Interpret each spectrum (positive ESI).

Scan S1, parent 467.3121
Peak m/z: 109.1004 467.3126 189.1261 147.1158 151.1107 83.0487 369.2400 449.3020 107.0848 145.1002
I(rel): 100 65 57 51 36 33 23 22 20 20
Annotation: Ion formula C30H43O4+; adduct and structure open. Observed at 248 s.

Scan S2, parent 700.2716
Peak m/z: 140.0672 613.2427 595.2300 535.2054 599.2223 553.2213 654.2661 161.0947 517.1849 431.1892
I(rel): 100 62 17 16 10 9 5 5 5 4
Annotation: Best formula C36H41F3N3O6P as [M+H]+; not identified further. Observed at 261 s.

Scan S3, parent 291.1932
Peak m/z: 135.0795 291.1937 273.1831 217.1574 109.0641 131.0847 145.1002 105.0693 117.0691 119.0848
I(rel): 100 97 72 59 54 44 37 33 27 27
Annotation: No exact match. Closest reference: FA 18:2;O3 ([M+H-2H2O]+ 293.2111), shifted by -2.0157 (-H2). That gives C18H27O3+. Treat the relationship as a lead only. Observed at 247 s.

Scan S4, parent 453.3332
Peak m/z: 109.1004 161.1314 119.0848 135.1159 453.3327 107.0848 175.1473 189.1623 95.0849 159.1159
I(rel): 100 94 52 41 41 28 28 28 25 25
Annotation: Main product ions: 161.1314 C12H17+, 135.1159 C10H15+, 119.0848 C9H11+, 109.1004 C8H13+. Ion formula C30H45O3+; adduct and structure open. Observed at 251 s.

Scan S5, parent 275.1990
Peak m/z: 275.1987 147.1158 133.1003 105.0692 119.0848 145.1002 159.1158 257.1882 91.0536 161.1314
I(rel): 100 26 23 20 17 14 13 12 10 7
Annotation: Ion formula C18H27O2+; adduct and structure open. Class: Fatty Acyls. Observed at 236 s.

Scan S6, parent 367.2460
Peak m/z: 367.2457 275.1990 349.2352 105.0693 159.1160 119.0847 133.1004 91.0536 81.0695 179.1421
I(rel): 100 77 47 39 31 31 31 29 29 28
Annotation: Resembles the [M+H-H2O]+ spectrum of FA 18:2;O3 (m/z 311.2217); the precursor differs by +C3H4O. Ion formula C21H35O5+. The formula is firmer than the structure. Observed at 239 s.

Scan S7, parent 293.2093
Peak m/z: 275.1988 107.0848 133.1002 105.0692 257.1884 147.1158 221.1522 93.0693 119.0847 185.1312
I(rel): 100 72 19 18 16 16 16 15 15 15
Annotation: Fragment formulas: 275.1988 C18H27O2+, 257.1884 C18H25O+, 147.1158 C11H15+, 133.1002 C10H13+, 107.0848 C8H11+, 105.0692 C8H9+. Ion formula C18H29O3+; adduct and structure open. Observed at 236 s.

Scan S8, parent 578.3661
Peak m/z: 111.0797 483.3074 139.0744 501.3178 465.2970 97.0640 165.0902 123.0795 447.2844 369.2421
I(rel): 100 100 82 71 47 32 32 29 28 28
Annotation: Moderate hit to Cucurbitacin q1, O=C(C=CC(C)(C)OC(C)=O)C(C)(O)C1C(O)CC2(C)C3CC=C4C(CC(O)C(O)C4(C)C)C3(C)C(=O)CC12C; C32H48O8 as [M+NH4]+. The formula is firmer than the structure. Observed at 245 s.

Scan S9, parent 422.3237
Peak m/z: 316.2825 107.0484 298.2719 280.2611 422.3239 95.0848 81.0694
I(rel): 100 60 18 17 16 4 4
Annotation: Peaks explained: 316.2825 C18H38NO3+, 107.0484 C7H7O+. The ion is best explained as C25H44NO4+. Observed at 292 s.

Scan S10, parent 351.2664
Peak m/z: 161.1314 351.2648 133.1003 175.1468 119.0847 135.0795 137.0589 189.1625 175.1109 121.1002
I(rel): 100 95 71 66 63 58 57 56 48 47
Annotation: Ion formula C25H35O+; adduct and structure open. Observed at 235 s.

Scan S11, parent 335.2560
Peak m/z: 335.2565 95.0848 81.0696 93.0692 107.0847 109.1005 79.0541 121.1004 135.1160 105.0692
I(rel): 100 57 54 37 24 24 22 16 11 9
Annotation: Fragment formulas: 95.0848 C7H11+, 93.0692 C7H9+, 81.0696 C6H9+. Ion formula C21H35O3+; adduct and structure open. Observed at 286 s.

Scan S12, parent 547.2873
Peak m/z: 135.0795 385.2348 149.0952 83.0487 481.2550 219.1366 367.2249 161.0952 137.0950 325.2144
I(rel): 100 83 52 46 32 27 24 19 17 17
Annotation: Ion formula C30H43O9+; adduct and structure open. Observed at 233 s.

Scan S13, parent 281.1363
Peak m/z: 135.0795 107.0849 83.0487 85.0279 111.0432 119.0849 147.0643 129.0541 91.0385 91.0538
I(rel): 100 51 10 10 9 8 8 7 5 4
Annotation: Main product ions: 135.0795 C9H11O+, 107.0849 C8H11+, 83.0487 C5H7O+. Ion formula C15H21O5+; adduct and structure open. Observed at 280 s.
Possible structures for C15H22O6 [M+H-H2O]+ (probability): Cc1ccc(C2OC(CO)C(O)C(C(O)CO)O2)cc1C (9%); Cc1ccc(C2OCC(O)C(C(O)C(O)CO)O2)c(C)c1 (5%); not listed (86%)

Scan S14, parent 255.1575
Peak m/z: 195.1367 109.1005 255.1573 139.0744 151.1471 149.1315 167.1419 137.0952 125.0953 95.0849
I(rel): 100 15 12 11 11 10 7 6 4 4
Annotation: Ion formula C14H23O4+; adduct and structure open. Observed at 238 s.

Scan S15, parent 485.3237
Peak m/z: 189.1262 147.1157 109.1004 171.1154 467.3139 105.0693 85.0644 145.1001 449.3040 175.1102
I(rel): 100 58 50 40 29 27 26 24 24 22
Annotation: Peaks explained: 189.1262 C13H17O+, 171.1154 C13H15+, 147.1157 C11H15+, 109.1004 C8H13+. Ion formula C30H45O5+; adduct and structure open. Observed at 287 s.

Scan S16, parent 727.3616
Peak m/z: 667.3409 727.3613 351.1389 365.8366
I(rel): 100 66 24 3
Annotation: Ion formula C38H56NaO12+; adduct and structure open. Observed at 272 s.
Possible structures for C38H56O12 [M+Na]+ (probability): CC(=O)OC1CC23CC24CCC(OC2OC(CO)C(O)C(O)C2O)C(C)(C)C4CC=C3C2(C)CC3(O)OC(C(=O)C4OC4(C)C)C(C)C3C12C (22%); CC(=O)OC1CC23CC24CCC(OC2OC(C(O)CO)C(O)C2O)C(C)(C)C4CC=C3C2(C)C1(C)CC1C(C)C(C(=O)C3OC3(C)C)OC12O (7%); not listed (71%)

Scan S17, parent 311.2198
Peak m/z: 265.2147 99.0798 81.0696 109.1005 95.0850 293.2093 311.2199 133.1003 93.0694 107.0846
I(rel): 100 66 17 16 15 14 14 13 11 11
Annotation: Ion C18H31O4+, likely [M+H]+ of C18H30O4; structure open. Observed at 293 s.

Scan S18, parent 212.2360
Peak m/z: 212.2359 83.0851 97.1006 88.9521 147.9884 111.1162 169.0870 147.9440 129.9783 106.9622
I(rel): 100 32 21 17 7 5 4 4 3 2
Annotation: Peaks explained: 97.1006 C7H13+, 83.0851 C6H11+. Ion formula C14H30N+; adduct and structure open. Observed at 270 s.

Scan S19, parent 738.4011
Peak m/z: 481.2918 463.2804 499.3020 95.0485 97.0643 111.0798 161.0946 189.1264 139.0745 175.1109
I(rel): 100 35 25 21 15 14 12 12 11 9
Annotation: C38H56O13, [M+NH4]+: Cucurbitacin B 2-O-beta-D-glucoside or an isomer (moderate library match). CC(=O)OC(C)(C)C=CC(=O)C(C)(O)C1C(O)CC2(C)C3CC=C4C(CC(OC5OC(CO)C(O)C(O)C5O)C(=O)C4(C)C)C3(C)C(=O)CC12C. Observed at 232 s.

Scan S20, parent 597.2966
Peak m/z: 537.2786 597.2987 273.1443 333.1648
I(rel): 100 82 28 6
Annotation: Ion formula C32H46NaO9+; adduct and structure open. Observed at 239 s.
Possible structures for C32H46O9 [M+Na]+ (probability): Cucurbitacin A, CC(=O)OC(C)(C)C=CC(=O)C(C)(O)C1C(O)CC2(C)C3CC=C4C(CC(O)C(=O)C4(C)C)C3(CO)C(=O)CC12C (21%); 7beta-hydroxycucurbitacin B, CC(=O)OC(C)(C)C=CC(=O)C(C)(O)C1C(O)CC2(C)C3C(O)C=C4C(CC(O)C(=O)C4(C)C)C3(C)C(=O)CC12C (4%); not listed (75%)

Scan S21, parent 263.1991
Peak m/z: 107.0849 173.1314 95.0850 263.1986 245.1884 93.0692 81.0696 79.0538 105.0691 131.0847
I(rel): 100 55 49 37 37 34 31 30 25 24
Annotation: Ion formula C17H27O2+; adduct and structure open. Observed at 236 s.

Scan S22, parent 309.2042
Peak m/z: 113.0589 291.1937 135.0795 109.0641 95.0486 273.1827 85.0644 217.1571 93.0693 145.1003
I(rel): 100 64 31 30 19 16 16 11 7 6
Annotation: Ion formula C18H29O4+; adduct and structure open. Observed at 275 s.
Possible structures for C18H28O4 [M+H]+ (probability): 9-L1-PhytoP (LMFA02030005), CCC1=C(C=CC(O)CCCCCCCC(=O)O)CCC1=O (11%); not listed (89%)

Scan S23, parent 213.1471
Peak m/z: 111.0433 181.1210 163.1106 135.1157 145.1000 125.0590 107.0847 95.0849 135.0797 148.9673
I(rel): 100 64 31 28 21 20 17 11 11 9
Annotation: Main product ions: 181.1210 C11H17O2+, 163.1106 C11H15O+, 111.0433 C6H7O2+. Ion formula C12H21O3+; adduct and structure open. Observed at 284 s.

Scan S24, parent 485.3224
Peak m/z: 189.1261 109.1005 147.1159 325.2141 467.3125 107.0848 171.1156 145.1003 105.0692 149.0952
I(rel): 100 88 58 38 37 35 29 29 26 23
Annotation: Ion formula C30H45O5+; adduct and structure open. Observed at 247 s.

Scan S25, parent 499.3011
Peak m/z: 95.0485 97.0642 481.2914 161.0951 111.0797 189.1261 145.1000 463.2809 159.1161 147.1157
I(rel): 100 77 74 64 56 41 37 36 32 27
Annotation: Ion formula C30H43O6+; adduct and structure open. Observed at 249 s.

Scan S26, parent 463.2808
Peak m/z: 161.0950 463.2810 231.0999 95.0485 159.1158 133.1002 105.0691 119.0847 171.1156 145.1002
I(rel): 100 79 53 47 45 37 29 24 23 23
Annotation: Ion formula C30H39O4+; adduct and structure open. Observed at 255 s.

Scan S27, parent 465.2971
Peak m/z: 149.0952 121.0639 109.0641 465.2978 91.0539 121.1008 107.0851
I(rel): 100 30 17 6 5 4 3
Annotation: Peaks explained: 149.0952 C10H13O+, 121.0639 C8H9O+. Tentative composition C30H41O4+. Observed at 236 s.

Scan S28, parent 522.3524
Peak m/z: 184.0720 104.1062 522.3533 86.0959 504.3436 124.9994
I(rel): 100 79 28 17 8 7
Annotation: LPC 18:1, C26H52NO7P, [M+H]+; lysophosphatidylcholine by its class-specific fragments. The chain is known only by its carbons and double bonds. Observed at 272 s.

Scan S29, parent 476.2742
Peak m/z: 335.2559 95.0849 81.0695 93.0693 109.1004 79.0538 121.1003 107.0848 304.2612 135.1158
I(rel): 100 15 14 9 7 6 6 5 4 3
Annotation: Fragments: 335.2559 C21H35O3+, 95.0849 C7H11+, 93.0693 C7H9+, 81.0695 C6H9+. Fragments are those of a lysophosphatidylethanolamine. Mass fits LPE 18:3, C23H42NO7P, as [M+H]+. Double-bond position and branching are not determined. Observed at 291 s.

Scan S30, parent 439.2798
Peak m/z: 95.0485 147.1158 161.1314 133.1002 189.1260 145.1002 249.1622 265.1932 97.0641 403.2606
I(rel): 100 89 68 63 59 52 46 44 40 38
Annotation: Ion formula C28H39O4+; adduct and structure open. Observed at 257 s.

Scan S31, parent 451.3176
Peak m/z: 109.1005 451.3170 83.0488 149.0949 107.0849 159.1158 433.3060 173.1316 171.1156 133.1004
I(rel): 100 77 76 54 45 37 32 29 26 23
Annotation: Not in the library, but it fragments like a known compound (CC1(C(=O)O)CCC2(C)CCC3(C)C(=C2C1)CC(=O)C1C2(C)CCC(=O)C(C)(C)C2CCC13C) offset by -18.0106 = -H2O. Ion formula C30H43O3+. The link is tentative. Observed at 230 s.

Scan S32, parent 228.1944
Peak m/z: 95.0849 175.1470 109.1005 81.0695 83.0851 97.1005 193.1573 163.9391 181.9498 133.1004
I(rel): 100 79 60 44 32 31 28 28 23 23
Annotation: Ion formula C13H26NO2+; adduct and structure open. Class: Fatty Acyls. Observed at 245 s.

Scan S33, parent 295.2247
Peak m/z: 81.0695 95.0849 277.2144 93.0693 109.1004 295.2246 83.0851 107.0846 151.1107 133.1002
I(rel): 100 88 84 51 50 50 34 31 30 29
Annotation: Fragment formulas: 95.0849 C7H11+, 81.0695 C6H9+. Ion formula C18H31O3+; adduct and structure open. Observed at 286 s.

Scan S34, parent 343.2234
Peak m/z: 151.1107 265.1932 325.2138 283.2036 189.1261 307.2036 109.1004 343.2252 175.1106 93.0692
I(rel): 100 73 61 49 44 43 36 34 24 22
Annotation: Fragments: 325.2138 C22H29O2+, 307.2036 C22H27O+, 283.2036 C20H27O+, 265.1932 C20H25+, 189.1261 C13H17O+, 151.1107 C10H15O+. Ion formula C22H31O3+; adduct and structure open. Observed at 256 s.

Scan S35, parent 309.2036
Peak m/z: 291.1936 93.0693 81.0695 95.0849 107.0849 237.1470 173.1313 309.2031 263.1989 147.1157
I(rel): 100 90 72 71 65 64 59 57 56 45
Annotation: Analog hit: FA 18:2;O3 | [M+H-2H2O]+ | delta +15.9949 | +O. That gives C18H29O4+. The link is tentative. Observed at 232 s.

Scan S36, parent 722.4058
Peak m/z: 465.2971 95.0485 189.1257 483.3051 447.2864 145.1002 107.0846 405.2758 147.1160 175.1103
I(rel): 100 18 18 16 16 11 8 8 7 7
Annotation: Ion C38H60NO12+, likely [M+NH4]+ of C38H56O12; structure open. Observed at 273 s.
Possible structures for C38H56O12 [M+NH4]+ (probability): CC(=O)OC(C)(C)C=CC(=O)C(C)C1C(O)CC2(C)C3CC=C4C(CC(OC5OC(CO)C(O)C(O)C5O)C(=O)C4(C)C)C3(C)C(=O)CC12C (in silico) (14%); CC(=O)OC(C)(C)C=CC(=O)C(C)(O)C1C(O)CC2(C)C3CC=C4C(C=C(OC5OC(CO)C(O)C(O)C5O)C(=O)C4(C)C)C3(C)CCC12C (4%); not listed (82%)

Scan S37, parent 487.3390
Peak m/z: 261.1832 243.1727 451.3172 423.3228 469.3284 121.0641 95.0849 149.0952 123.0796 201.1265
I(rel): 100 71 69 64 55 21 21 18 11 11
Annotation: Fragments: 451.3172 C30H43O3+, 261.1832 C17H25O2+, 243.1727 C17H23O+. Ion formula C30H47O5+; adduct and structure open. Observed at 274 s.

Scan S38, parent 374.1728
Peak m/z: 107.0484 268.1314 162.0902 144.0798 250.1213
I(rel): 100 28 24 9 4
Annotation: Fragments: 268.1314 C17H18NO2+, 107.0484 C7H7O+. Tentative composition C24H24NO3+. Observed at 273 s.

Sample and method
Organism or sample type: Cucumis melo
Acquired on: Q Exactive
Material: seed radicle
Treatment: TasA
Project: Bacterized roots 3 (missing samples)
